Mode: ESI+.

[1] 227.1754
{83.0856 = 46 "C6H11+" | 93.0699 = 30 | 95.0857 = 28 | 100.1122 = 999 "C6H14N+" | 107.0856 = 26 | 109.1012 = 23 | 121.0648 = 24 | 121.1014 = 26 | 123.0807 = 21 | 135.0804 = 37 | 139.0757 = 29 | 163.0758 = 25 | 167.0704 = 22 | 181.0862 = 28 | 182.9348 = 25 | 208.9136 = 24 | 209.1653 = 297 "C12H21N2O+" | 227.1757 = 524 "C12H23N2O2+ precursor"}
Assignment: Ion formula C12H23N2O2+; adduct and structure open. It comes off at 0.4 min.

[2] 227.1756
{83.0858 = 46 "C6H11+" | 100.1122 = 999 "C6H14N+" | 209.1651 = 314 "C12H21N2O+" | 227.1757 = 574 "C12H23N2O2+ precursor"}
Assignment: Ion formula C12H23N2O2+; adduct and structure open. It comes off at 0.5 min.

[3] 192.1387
{91.0542 = 25 | 98.0599 = 18 | 100.0756 = 52 "C5H10NO+" | 109.0651 = 30 | 114.0553 = 27 | 114.0914 = 39 "C6H12NO+" | 118.0866 = 21 | 119.0492 = 909 "C8H7O+" | 128.0193 = 91 | 160.0973 = 33 | 174.1137 = 25 | 174.1492 = 58 | 192.1384 = 999 "C12H18NO+ precursor"}
Assignment: Ion formula C12H18NO+; adduct and structure open. Likely class: Benzene and substituted derivatives. It comes off at 0.8 min.

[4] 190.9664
{83.0494 = 66 | 85.0286 = 59 "C4H5O2+" | 87.0443 = 57 | 97.0284 = 33 | 99.0441 = 103 | 101.0235 = 41 | 101.0598 = 42 | 111.0441 = 117 | 128.9509 = 102 | 129.0103 = 176 | 129.0547 = 138 | 133.0683 = 54 | 139.0059 = 90 | 145.1011 = 36 | 146.9616 = 49 | 146.9763 = 247 "C6H5Cl2+" | 172.9557 = 999 "C7H3Cl2O+" | 190.9663 = 810 "C7H5Cl2O2+ precursor"}
Assignment: Ion C7H5Cl2O2+, likely [M+H]+ of C7H4Cl2O2; structure open. It comes off at 0.9 min.

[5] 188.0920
{83.0493 = 196 "C5H7O+" | 84.0446 = 487 "C4H6NO+" | 85.0286 = 216 "C4H5O2+" | 86.0602 = 148 "C4H8NO+" | 98.0601 = 87 "C5H8NO+" | 110.0603 = 174 "C6H8NO+" | 111.0442 = 405 "C6H7O2+" | 114.0551 = 237 "C5H8NO2+" | 126.0551 = 448 "C6H8NO2+" | 128.0707 = 999 "C6H10NO2+" | 129.0548 = 135 "C6H9O3+" | 137.0119 = 90 | 146.0814 = 344 "C6H12NO3+" | 152.0706 = 82 "C8H10NO2+" | 156.0654 = 115 "C7H10NO3+" | 165.0069 = 156 | 170.0811 = 247 "C8H12NO3+" | 188.0917 = 220 "C8H14NO4+ precursor"}
Assignment: Ion formula C8H14NO4+; adduct and structure open. It comes off at 0.9 min.

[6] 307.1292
{85.0286 = 20 "C4H5O2+" | 95.0491 = 18 "C6H7O+" | 99.0441 = 16 "C5H7O2+" | 109.0646 = 16 "C7H9O+" | 110.0602 = 19 "C6H8NO+" | 111.0441 = 18 "C6H7O2+" | 152.0710 = 20 "C8H10NO2+" | 176.1069 = 43 "C11H14NO+" | 177.1149 = 30 "C11H15NO+•" | 261.1226 = 21 | 263.1409 = 16 | 263.1754 = 22 | 271.1078 = 23 "C15H15N2O3+" | 278.1500 = 20 | 289.0827 = 29 | 289.1186 = 102 "C15H17N2O4+" | 290.1057 = 17 | 307.1302 = 999 "C15H19N2O5+ precursor"}
Assignment: Best ion formula, uncertain: C15H19N2O5+. It comes off at 1.0 min.

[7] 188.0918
{82.0653 = 109 "C5H8N+" | 83.0493 = 277 "C5H7O+" | 84.0446 = 548 "C4H6NO+" | 85.0286 = 216 "C4H5O2+" | 86.0603 = 233 "C4H8NO+" | 98.0602 = 80 "C5H8NO+" | 100.0758 = 91 "C5H10NO+" | 110.0603 = 173 "C6H8NO+" | 111.0442 = 498 "C6H7O2+" | 114.0552 = 187 "C5H8NO2+" | 126.0551 = 472 "C6H8NO2+" | 128.0707 = 999 "C6H10NO2+" | 129.0546 = 83 "C6H9O3+" | 146.0814 = 325 "C6H12NO3+" | 152.0706 = 87 "C8H10NO2+" | 156.0656 = 151 "C7H10NO3+" | 170.0815 = 350 "C8H12NO3+" | 188.0916 = 190 "C8H14NO4+ precursor"}
Assignment: Ion formula C8H14NO4+; adduct and structure open. Likely class: Organooxygen compounds. It comes off at 1.0 min.

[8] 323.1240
{87.0443 = 27 "C4H7O2+" | 99.0441 = 32 "C5H7O2+" | 110.0600 = 24 "C6H8NO+" | 111.0441 = 24 "C6H7O2+" | 259.1077 = 43 "C14H15N2O3+" | 260.0915 = 24 "C14H14NO4+" | 261.1245 = 50 "C14H17N2O3+" | 261.1598 = 24 | 263.1031 = 39 "C13H15N2O4+" | 277.1184 = 80 "C14H17N2O4+" | 279.1352 = 44 | 287.1026 = 45 "C15H15N2O4+" | 291.0980 = 26 "C14H15N2O5+" | 305.1139 = 231 "C15H17N2O5+" | 305.1498 = 103 | 306.0982 = 48 "C15H16NO6+" | 306.1418 = 25 | 323.1248 = 999 "C15H19N2O6+ precursor"}
Assignment: Ion formula C15H19N2O6+; adduct and structure open. It comes off at 1.0 min.

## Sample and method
Source given for the study: environmental samples
Mass spectrometer: Q Exactive
Study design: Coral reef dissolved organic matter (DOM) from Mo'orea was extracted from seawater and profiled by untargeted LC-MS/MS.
Sample metadata: method: Q Exactive LC-MS/MS, PPL extract; setting: coral reef, Mo'orea; material: seawater DOM (PPL extract)
Dataset: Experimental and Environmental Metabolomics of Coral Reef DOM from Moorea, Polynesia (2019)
